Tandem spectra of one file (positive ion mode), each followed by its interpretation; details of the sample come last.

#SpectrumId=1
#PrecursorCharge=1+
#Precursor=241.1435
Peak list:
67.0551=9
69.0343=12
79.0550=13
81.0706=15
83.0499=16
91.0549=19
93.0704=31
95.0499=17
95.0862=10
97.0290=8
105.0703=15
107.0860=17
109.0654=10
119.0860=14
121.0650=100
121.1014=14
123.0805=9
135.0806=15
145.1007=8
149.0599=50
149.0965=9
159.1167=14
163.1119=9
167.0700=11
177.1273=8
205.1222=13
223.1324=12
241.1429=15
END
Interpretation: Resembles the [M+H]+ spectrum of 2-(7-hydroxy-6-methyloctyl)-2H-furan-5-one (CC(O)C(C)CCCCCC1C=CC(=O)O1, m/z 227.1642); the precursor differs by +O -H2. So [M+H]+ of C13H20O4. Treat the relationship as a lead only. CE 27.5.
Annotated peaks: 67.0551 = C5H7+ | 69.0343 = C4H5O+ | 79.0550 = C6H7+ | 81.0706 = C6H9+ | 83.0499 = C5H7O+ | 91.0549 = C7H7+ | 93.0704 = C7H9+ | 95.0499 = C6H7O+ | 95.0862 = C7H11+ | 97.0290 = C5H5O2+ | 105.0703 = C8H9+ | 107.0860 = C8H11+ | 109.0654 = C7H9O+ | 119.0860 = C9H11+ | 121.0650 = C8H9O+ | 121.1014 = C9H13+ | 123.0805 = C8H11O+ | 135.0806 = C9H11O+ | 145.1007 = C11H13+ (C2H8O4 lost) | 149.0965 = C10H13O+ (C3H8O3 lost) | 163.1119 = C11H15O+ (C2H6O3 lost) | 167.0700 = C9H11O3+ (C4H10O lost) | 177.1273 = C12H17O+ (CH2O2 + H2O lost) | 205.1222 = C13H17O2+ (2 H2O lost) | 241.1429 = precursor

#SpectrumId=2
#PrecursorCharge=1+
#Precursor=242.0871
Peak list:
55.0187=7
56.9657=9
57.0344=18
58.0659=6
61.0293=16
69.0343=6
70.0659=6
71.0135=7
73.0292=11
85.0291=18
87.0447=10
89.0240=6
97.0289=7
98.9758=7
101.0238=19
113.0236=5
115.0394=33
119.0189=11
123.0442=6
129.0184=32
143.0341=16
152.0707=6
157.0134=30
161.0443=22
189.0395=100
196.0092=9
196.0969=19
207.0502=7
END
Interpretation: Ion C7H16NO8+, likely [M+NH4]+ of C7H12O8; structure open. Estimated probability 0.98. CE 27.5.
Annotated peaks: 55.0187 = C3H3O+ | 57.0344 = C3H5O+ | 61.0293 = C2H5O2+ | 69.0343 = C4H5O+ | 71.0135 = C3H3O2+ | 73.0292 = C3H5O2+ | 85.0291 = C4H5O2+ | 87.0447 = C4H7O2+ | 89.0240 = C3H5O3+ | 97.0289 = C5H5O2+ | 101.0238 = C4H5O3+ | 113.0236 = C5H5O3+ | 115.0394 = C5H7O3+ | 129.0184 = C5H5O4+ | 143.0341 = C6H7O4+ (CH9NO4 lost) | 157.0134 = C6H5O5+ (CH11NO3 lost) | 161.0443 = C6H9O5+ (CH7NO3 lost) | 189.0395 = C7H9O6+ (2 H2O + NH3 lost) | 207.0502 = C7H11O7+ (H2O + NH3 lost)

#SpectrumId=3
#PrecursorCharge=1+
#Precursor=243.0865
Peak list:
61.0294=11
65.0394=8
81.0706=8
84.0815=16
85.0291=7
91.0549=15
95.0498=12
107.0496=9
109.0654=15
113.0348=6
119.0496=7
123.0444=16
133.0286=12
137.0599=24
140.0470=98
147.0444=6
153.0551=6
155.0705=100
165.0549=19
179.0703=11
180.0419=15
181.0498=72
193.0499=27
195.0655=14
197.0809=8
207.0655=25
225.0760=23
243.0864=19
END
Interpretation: Ion C11H15O6+; neutral C11H14O6, RDBE 5; structure open. CE 27.5.
Annotated peaks: 61.0294 = C2H5O2+ | 65.0394 = C5H5+ | 81.0706 = C6H9+ | 85.0291 = C4H5O2+ | 91.0549 = C7H7+ | 95.0498 = C6H7O+ | 107.0496 = C7H7O+ | 109.0654 = C7H9O+ | 119.0496 = C8H7O+ | 123.0444 = C7H7O2+ | 133.0286 = C8H5O2+ | 137.0599 = C8H9O2+ | 140.0470 = C7H8O3+• | 147.0444 = C9H7O2+ (C2H8O4 lost) | 153.0551 = C8H9O3+ (C3H6O3 lost) | 155.0705 = C8H11O3+ (C3H4O3 lost) | 165.0549 = C9H9O3+ (C2H6O3 lost) | 179.0703 = C10H11O3+ (CH2O2 + H2O lost) | 180.0419 = C9H8O4+• | 181.0498 = C9H9O4+ (C2H6O2 lost) | 193.0499 = C10H9O4+ (CH6O2 lost) | 195.0655 = C10H11O4+ (CH4O2 lost) | 197.0809 = C10H13O4+ (CH2O2 lost) | 207.0655 = C11H11O4+ (2 H2O lost) | 225.0760 = C11H13O5+ (H2O lost) | 243.0864 = precursor

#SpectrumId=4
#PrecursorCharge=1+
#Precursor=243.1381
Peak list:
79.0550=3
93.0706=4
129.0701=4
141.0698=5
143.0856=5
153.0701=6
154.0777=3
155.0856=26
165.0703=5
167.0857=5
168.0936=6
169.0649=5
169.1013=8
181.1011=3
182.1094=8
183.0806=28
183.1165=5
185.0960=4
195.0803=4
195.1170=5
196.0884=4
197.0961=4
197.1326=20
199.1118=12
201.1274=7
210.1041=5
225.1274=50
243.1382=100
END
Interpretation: Ion formula C16H19O2+; adduct and structure open. Estimated probability 1.00. CE 27.5.
Annotated peaks: 79.0550 = C6H7+ | 93.0706 = C7H9+ | 129.0701 = C10H9+ | 141.0698 = C11H9+ | 143.0856 = C11H11+ | 153.0701 = C12H9+ (C4H10O2 lost) | 155.0856 = C12H11+ (C4H8O2 lost) | 165.0703 = C13H9+ (C3H10O2 lost) | 167.0857 = C13H11+ (C3H8O2 lost) | 168.0936 = C13H12+• | 169.0649 = C12H9O+ (C4H10O lost) | 169.1013 = C13H13+ (C3H6O2 lost) | 181.1011 = C14H13+ (C2H6O2 lost) | 182.1094 = C14H14+• | 183.0806 = C13H11O+ (C3H8O lost) | 183.1165 = C14H15+ (C2H4O2 lost) | 185.0960 = C13H13O+ (C3H6O lost) | 195.0803 = C14H11O+ (C2H8O lost) | 195.1170 = C15H15+ (CH4O2 lost) | 197.0961 = C14H13O+ (C2H6O lost) | 197.1326 = C15H17+ (CH2O2 lost) | 199.1118 = C14H15O+ (C2H4O lost) | 201.1274 = C14H17O+ (C2H2O lost) | 210.1041 = C15H14O+• | 225.1274 = C16H17O+ (H2O lost) | 243.1382 = precursor

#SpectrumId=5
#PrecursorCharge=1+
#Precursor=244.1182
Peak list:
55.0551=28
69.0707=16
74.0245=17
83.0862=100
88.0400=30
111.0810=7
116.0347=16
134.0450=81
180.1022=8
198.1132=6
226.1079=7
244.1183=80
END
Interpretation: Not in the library, but it fragments like Asp-C6:0 (CCCCCC(=O)NC(CC(=O)O)C(=O)O) offset by +12.0000 = +C. Likely C11H17NO5, observed as [M+H]+. The scaffold is a hypothesis. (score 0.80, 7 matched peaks). CE 27.5.
Annotated peaks: 55.0551 = C4H7+ | 74.0245 = C2H4NO2+ | 83.0862 = C6H11+ | 88.0400 = C3H6NO2+ | 111.0810 = C7H11O+ | 116.0347 = C4H6NO3+ | 134.0450 = C4H8NO4+ | 244.1183 = precursor

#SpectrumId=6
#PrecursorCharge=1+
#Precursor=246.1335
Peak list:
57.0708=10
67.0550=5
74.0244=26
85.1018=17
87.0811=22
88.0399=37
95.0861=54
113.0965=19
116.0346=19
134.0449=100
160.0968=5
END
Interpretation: Ion C11H20NO5+, likely [M+H]+ of C11H19NO5; structure open. Likely class: Carboxylic acids and derivatives. Estimated probability 0.96. CE 27.5.
Annotated peaks: 57.0708 = C4H9+ | 67.0550 = C5H7+ | 74.0244 = C2H4NO2+ | 85.1018 = C6H13+ | 87.0811 = C5H11O+ | 88.0399 = C3H6NO2+ | 95.0861 = C7H11+ | 113.0965 = C7H13O+ | 116.0346 = C4H6NO3+ | 134.0449 = C4H8NO4+ | 160.0968 = C7H14NO3+ (C4H6O2 lost)

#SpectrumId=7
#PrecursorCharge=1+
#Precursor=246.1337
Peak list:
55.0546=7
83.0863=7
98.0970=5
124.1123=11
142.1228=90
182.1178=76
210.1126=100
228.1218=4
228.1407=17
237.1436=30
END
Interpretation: Ion C11H20NO5+, likely [M+H]+ of C11H19NO5; structure open. Estimated probability 0.84. CE 27.5.
Annotated peaks: 55.0546 = C4H7+ | 83.0863 = C6H11+ | 98.0970 = C6H12N+ | 124.1123 = C8H14N+ | 142.1228 = C8H16NO+ | 182.1178 = C10H16NO2+ (CH2O2 + H2O lost) | 210.1126 = C11H16NO3+ (2 H2O lost)
Structure candidates for C11H19NO5 [M+H]+, most likely first: COC(=O)NC(C(=O)O)C1CC(C)OC(C)C1: 0.31 | CC(C)C(O)C1(C(=O)O)NC(=O)C(C)C1(C)O: 0.07 | not listed: 0.62

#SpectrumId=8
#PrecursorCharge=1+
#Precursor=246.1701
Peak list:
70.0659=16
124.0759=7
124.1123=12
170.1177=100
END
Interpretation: Ion formula C12H24NO4+; adduct and structure open. Estimated probability 1.00. CE 27.5.
Annotated peaks: 70.0659 = C4H8N+ | 124.0759 = C7H10NO+ | 124.1123 = C8H14N+ | 170.1177 = C9H16NO2+ (C3H8O2 lost)

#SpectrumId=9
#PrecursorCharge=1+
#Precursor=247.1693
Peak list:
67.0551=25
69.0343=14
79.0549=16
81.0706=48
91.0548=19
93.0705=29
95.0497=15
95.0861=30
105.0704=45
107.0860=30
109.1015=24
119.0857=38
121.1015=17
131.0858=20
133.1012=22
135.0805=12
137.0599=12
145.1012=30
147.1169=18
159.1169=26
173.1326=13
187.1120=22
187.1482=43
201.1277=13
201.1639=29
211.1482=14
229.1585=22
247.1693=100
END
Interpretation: Ion formula C16H23O2+; adduct and structure open. Estimated probability 1.00. CE 27.5.
Annotated peaks: 67.0551 = C5H7+ | 69.0343 = C4H5O+ | 79.0549 = C6H7+ | 81.0706 = C6H9+ | 91.0548 = C7H7+ | 93.0705 = C7H9+ | 95.0497 = C6H7O+ | 95.0861 = C7H11+ | 105.0704 = C8H9+ | 107.0860 = C8H11+ | 109.1015 = C8H13+ | 119.0857 = C9H11+ | 121.1015 = C9H13+ | 131.0858 = C10H11+ | 133.1012 = C10H13+ | 135.0805 = C9H11O+ | 137.0599 = C8H9O2+ | 145.1012 = C11H13+ | 147.1169 = C11H15+ | 159.1169 = C12H15+ (C4H8O2 lost) | 173.1326 = C13H17+ (C3H6O2 lost) | 187.1120 = C13H15O+ (C3H8O lost) | 187.1482 = C14H19+ (C2H4O2 lost) | 201.1277 = C14H17O+ (C2H6O lost) | 201.1639 = C15H21+ (CH2O2 lost) | 211.1482 = C16H19+ (2 H2O lost) | 229.1585 = C16H21O+ (H2O lost) | 247.1693 = precursor

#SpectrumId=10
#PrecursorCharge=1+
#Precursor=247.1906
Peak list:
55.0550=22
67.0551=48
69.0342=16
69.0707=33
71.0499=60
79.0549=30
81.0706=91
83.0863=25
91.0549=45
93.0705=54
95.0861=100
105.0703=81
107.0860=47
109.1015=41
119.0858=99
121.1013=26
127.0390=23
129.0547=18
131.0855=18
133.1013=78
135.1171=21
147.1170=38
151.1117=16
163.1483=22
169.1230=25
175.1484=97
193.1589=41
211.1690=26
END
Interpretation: Ion C13H27O4+, likely [M+H]+ of C13H26O4; structure open. Estimated probability 0.97. CE 27.5.
Annotated peaks: 55.0550 = C4H7+ | 67.0551 = C5H7+ | 69.0342 = C4H5O+ | 69.0707 = C5H9+ | 71.0499 = C4H7O+ | 79.0549 = C6H7+ | 81.0706 = C6H9+ | 83.0863 = C6H11+ | 91.0549 = C7H7+ | 93.0705 = C7H9+ | 95.0861 = C7H11+ | 105.0703 = C8H9+ | 107.0860 = C8H11+ | 109.1015 = C8H13+ | 119.0858 = C9H11+ | 121.1013 = C9H13+ | 129.0547 = C6H9O3+ | 131.0855 = C10H11+ | 133.1013 = C10H13+ | 135.1171 = C10H15+ | 147.1170 = C11H15+ | 151.1117 = C10H15O+ (C3H12O3 lost) | 163.1483 = C12H19+ (CH8O4 lost) | 169.1230 = C10H17O2+ (C3H10O2 lost) | 175.1484 = C13H19+ (H8O4 lost) | 193.1589 = C13H21O+ (3 H2O lost) | 211.1690 = C13H23O2+ (2 H2O lost)

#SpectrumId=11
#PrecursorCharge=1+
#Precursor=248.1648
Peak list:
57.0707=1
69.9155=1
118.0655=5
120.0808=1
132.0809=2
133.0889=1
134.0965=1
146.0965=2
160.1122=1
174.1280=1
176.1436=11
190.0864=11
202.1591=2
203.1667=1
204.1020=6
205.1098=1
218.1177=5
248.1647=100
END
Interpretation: Ion C15H22NO2+, likely [M+H]+ of C15H21NO2; structure open. Estimated probability 0.94. CE 27.5.
Annotated peaks: 57.0707 = C4H9+ | 118.0655 = C8H8N+ | 120.0808 = C8H10N+ | 132.0809 = C9H10N+ | 134.0965 = C9H12N+ | 146.0965 = C10H12N+ | 160.1122 = C11H14N+ (C4H8O2 lost) | 174.1280 = C12H16N+ (C3H6O2 lost) | 176.1436 = C12H18N+ (C3H4O2 lost) | 190.0864 = C11H12NO2+ (C4H10 lost) | 202.1591 = C14H20N+ (CH2O2 lost) | 204.1020 = C12H14NO2+ (C3H8 lost) | 205.1098 = C12H15NO2+• | 218.1177 = C13H16NO2+ (C2H6 lost) | 248.1647 = precursor

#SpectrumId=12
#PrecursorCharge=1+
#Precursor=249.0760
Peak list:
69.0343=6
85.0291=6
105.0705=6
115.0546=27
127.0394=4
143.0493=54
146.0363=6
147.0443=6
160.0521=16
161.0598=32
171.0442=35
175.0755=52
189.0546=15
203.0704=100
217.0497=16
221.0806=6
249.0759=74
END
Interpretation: Ion formula C13H13O5+; adduct and structure open. Estimated probability 1.00. CE 27.5.
Annotated peaks: 69.0343 = C4H5O+ | 85.0291 = C4H5O2+ | 105.0705 = C8H9+ | 115.0546 = C9H7+ | 127.0394 = C6H7O3+ | 143.0493 = C10H7O+ | 147.0443 = C9H7O2+ | 160.0521 = C10H8O2+• | 161.0598 = C10H9O2+ (C3H4O3 lost) | 171.0442 = C11H7O2+ (C2H6O3 lost) | 175.0755 = C11H11O2+ (C2H2O3 lost) | 189.0546 = C11H9O3+ (C2H4O2 lost) | 203.0704 = C12H11O3+ (CH2O2 lost) | 217.0497 = C12H9O4+ (CH4O lost) | 221.0806 = C12H13O4+ (CO lost) | 249.0759 = precursor

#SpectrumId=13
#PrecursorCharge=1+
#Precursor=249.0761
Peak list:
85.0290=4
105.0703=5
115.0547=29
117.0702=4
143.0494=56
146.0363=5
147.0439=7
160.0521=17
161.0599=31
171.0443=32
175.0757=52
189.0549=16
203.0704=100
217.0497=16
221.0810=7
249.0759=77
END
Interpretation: Ion formula C13H13O5+; adduct and structure open. Estimated probability 1.00. CE 27.5.
Annotated peaks: 85.0290 = C4H5O2+ | 105.0703 = C8H9+ | 115.0547 = C9H7+ | 117.0702 = C9H9+ | 143.0494 = C10H7O+ | 147.0439 = C9H7O2+ | 160.0521 = C10H8O2+• | 161.0599 = C10H9O2+ (C3H4O3 lost) | 171.0443 = C11H7O2+ (C2H6O3 lost) | 175.0757 = C11H11O2+ (C2H2O3 lost) | 189.0549 = C11H9O3+ (C2H4O2 lost) | 203.0704 = C12H11O3+ (CH2O2 lost) | 217.0497 = C12H9O4+ (CH4O lost) | 221.0810 = C12H13O4+ (CO lost) | 249.0759 = precursor

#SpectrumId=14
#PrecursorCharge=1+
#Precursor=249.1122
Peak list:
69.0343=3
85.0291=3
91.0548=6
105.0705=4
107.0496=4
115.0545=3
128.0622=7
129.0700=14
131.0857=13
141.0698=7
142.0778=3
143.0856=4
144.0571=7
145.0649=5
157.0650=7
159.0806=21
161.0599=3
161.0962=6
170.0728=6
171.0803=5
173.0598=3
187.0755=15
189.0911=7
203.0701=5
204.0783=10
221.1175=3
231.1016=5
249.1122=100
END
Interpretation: Ion formula C14H17O4+; adduct and structure open. Estimated probability 1.00. CE 27.5.
Annotated peaks: 69.0343 = C4H5O+ | 85.0291 = C4H5O2+ | 91.0548 = C7H7+ | 105.0705 = C8H9+ | 107.0496 = C7H7O+ | 115.0545 = C9H7+ | 128.0622 = C10H8+• | 129.0700 = C10H9+ | 131.0857 = C10H11+ | 141.0698 = C11H9+ | 142.0778 = C11H10+• | 143.0856 = C11H11+ | 144.0571 = C10H8O+• | 145.0649 = C10H9O+ | 157.0650 = C11H9O+ (C3H8O3 lost) | 159.0806 = C11H11O+ (C3H6O3 lost) | 161.0599 = C10H9O2+ (C4H8O2 lost) | 161.0962 = C11H13O+ (C3H4O3 lost) | 170.0728 = C12H10O+• | 171.0803 = C12H11O+ (C2H6O3 lost) | 173.0598 = C11H9O2+ (C3H8O2 lost) | 187.0755 = C12H11O2+ (C2H6O2 lost) | 189.0911 = C12H13O2+ (C2H4O2 lost) | 203.0701 = C12H11O3+ (C2H6O lost) | 204.0783 = C12H12O3+• | 221.1175 = C13H17O3+ (CO lost) | 231.1016 = C14H15O3+ (H2O lost) | 249.1122 = precursor

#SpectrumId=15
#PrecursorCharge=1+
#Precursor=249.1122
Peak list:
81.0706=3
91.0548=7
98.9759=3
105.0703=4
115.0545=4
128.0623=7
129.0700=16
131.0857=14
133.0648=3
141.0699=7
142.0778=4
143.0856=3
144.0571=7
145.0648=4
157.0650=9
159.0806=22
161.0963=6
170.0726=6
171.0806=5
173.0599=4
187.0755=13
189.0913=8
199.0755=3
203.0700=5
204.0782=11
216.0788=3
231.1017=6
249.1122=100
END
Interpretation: Ion formula C14H17O4+; adduct and structure open. Estimated probability 1.00. CE 27.5.
Annotated peaks: 81.0706 = C6H9+ | 91.0548 = C7H7+ | 105.0703 = C8H9+ | 115.0545 = C9H7+ | 128.0623 = C10H8+• | 129.0700 = C10H9+ | 131.0857 = C10H11+ | 133.0648 = C9H9O+ | 141.0699 = C11H9+ | 142.0778 = C11H10+• | 143.0856 = C11H11+ | 144.0571 = C10H8O+• | 145.0648 = C10H9O+ | 157.0650 = C11H9O+ (C3H8O3 lost) | 159.0806 = C11H11O+ (C3H6O3 lost) | 161.0963 = C11H13O+ (C3H4O3 lost) | 170.0726 = C12H10O+• | 171.0806 = C12H11O+ (C2H6O3 lost) | 173.0599 = C11H9O2+ (C3H8O2 lost) | 187.0755 = C12H11O2+ (C2H6O2 lost) | 189.0913 = C12H13O2+ (C2H4O2 lost) | 199.0755 = C13H11O2+ (CH6O2 lost) | 203.0700 = C12H11O3+ (C2H6O lost) | 204.0782 = C12H12O3+• | 216.0788 = C13H12O3+• | 231.1017 = C14H15O3+ (H2O lost) | 249.1122 = precursor

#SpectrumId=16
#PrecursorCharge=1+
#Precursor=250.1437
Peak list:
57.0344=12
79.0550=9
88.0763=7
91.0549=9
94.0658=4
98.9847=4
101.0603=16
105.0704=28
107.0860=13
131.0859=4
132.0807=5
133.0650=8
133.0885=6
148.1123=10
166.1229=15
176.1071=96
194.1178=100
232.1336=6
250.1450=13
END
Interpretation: Ion formula C14H20NO3+; adduct and structure open. Estimated probability 0.99. CE 27.5.
Annotated peaks: 57.0344 = C3H5O+ | 79.0550 = C6H7+ | 88.0763 = C4H10NO+ | 91.0549 = C7H7+ | 94.0658 = C6H8N+ | 101.0603 = C5H9O2+ | 105.0704 = C8H9+ | 107.0860 = C8H11+ | 131.0859 = C10H11+ | 132.0807 = C9H10N+ | 133.0650 = C9H9O+ | 148.1123 = C10H14N+ | 166.1229 = C10H16NO+ (C4H4O2 lost) | 176.1071 = C11H14NO+ (C3H6O2 lost) | 194.1178 = C11H16NO2+ (C3H4O lost) | 232.1336 = C14H18NO2+ (H2O lost) | 250.1450 = precursor

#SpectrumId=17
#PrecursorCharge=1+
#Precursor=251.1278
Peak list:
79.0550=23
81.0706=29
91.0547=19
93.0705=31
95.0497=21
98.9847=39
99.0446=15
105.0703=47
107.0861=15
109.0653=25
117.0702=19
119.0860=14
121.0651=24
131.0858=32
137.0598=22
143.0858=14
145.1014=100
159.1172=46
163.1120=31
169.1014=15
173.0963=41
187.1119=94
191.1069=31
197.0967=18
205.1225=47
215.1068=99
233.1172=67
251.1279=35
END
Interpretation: Ion formula C14H19O4+; adduct and structure open. Estimated probability 1.00. CE 27.5.
Annotated peaks: 79.0550 = C6H7+ | 81.0706 = C6H9+ | 91.0547 = C7H7+ | 93.0705 = C7H9+ | 95.0497 = C6H7O+ | 99.0446 = C5H7O2+ | 105.0703 = C8H9+ | 107.0861 = C8H11+ | 109.0653 = C7H9O+ | 117.0702 = C9H9+ | 119.0860 = C9H11+ | 121.0651 = C8H9O+ | 131.0858 = C10H11+ | 137.0598 = C8H9O2+ | 143.0858 = C11H11+ | 145.1014 = C11H13+ | 159.1172 = C12H15+ (C2H4O4 lost) | 163.1120 = C11H15O+ (C3H4O3 lost) | 169.1014 = C13H13+ (CH6O4 lost) | 173.0963 = C12H13O+ (C2H6O3 lost) | 187.1119 = C13H15O+ (CH2O2 + H2O lost) | 191.1069 = C12H15O2+ (C2H4O2 lost) | 197.0967 = C14H13O+ (3 H2O lost) | 205.1225 = C13H17O2+ (CH2O2 lost) | 215.1068 = C14H15O2+ (2 H2O lost) | 233.1172 = C14H17O3+ (H2O lost) | 251.1279 = precursor

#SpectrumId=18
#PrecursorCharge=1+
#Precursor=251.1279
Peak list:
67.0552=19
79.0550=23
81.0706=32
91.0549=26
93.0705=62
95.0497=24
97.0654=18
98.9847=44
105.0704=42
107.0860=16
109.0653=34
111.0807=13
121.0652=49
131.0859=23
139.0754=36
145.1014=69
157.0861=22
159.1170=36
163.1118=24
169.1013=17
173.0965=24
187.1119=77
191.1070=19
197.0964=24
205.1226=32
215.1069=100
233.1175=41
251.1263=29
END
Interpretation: Ion formula C14H19O4+; adduct and structure open. Estimated probability 1.00. CE 27.5.
Annotated peaks: 67.0552 = C5H7+ | 79.0550 = C6H7+ | 81.0706 = C6H9+ | 91.0549 = C7H7+ | 93.0705 = C7H9+ | 95.0497 = C6H7O+ | 97.0654 = C6H9O+ | 105.0704 = C8H9+ | 107.0860 = C8H11+ | 109.0653 = C7H9O+ | 111.0807 = C7H11O+ | 121.0652 = C8H9O+ | 131.0859 = C10H11+ | 139.0754 = C8H11O2+ | 145.1014 = C11H13+ | 157.0861 = C8H13O3+ (C6H6O lost) | 159.1170 = C12H15+ (C2H4O4 lost) | 163.1118 = C11H15O+ (C3H4O3 lost) | 169.1013 = C13H13+ (CH6O4 lost) | 173.0965 = C12H13O+ (C2H6O3 lost) | 187.1119 = C13H15O+ (CH2O2 + H2O lost) | 191.1070 = C12H15O2+ (C2H4O2 lost) | 197.0964 = C14H13O+ (3 H2O lost) | 205.1226 = C13H17O2+ (CH2O2 lost) | 215.1069 = C14H15O2+ (2 H2O lost) | 233.1175 = C14H17O3+ (H2O lost) | 251.1263 = precursor

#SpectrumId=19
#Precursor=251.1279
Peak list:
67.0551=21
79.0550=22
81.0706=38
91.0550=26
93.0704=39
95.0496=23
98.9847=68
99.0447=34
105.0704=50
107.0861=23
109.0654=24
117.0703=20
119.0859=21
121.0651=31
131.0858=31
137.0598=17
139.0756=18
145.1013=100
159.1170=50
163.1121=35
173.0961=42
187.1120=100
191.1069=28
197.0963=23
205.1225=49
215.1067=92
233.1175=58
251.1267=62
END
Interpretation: Unknown. CE 27.5.

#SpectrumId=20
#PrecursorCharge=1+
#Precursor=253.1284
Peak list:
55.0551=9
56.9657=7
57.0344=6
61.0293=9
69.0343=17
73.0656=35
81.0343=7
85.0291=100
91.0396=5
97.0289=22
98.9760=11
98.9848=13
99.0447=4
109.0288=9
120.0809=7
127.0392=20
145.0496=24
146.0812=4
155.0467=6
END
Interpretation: Ion C10H21O7+, likely [M+H]+ of C10H20O7; structure open. Estimated probability 0.96. CE 27.5.
Annotated peaks: 55.0551 = C4H7+ | 57.0344 = C3H5O+ | 61.0293 = C2H5O2+ | 69.0343 = C4H5O+ | 73.0656 = C4H9O+ | 81.0343 = C5H5O+ | 85.0291 = C4H5O2+ | 91.0396 = C3H7O3+ | 97.0289 = C5H5O2+ | 99.0447 = C5H7O2+ | 109.0288 = C6H5O2+ | 127.0392 = C6H7O3+

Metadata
Species named by the depositors: Melia azedarach
Mass spectrometer: Q Exactive
Data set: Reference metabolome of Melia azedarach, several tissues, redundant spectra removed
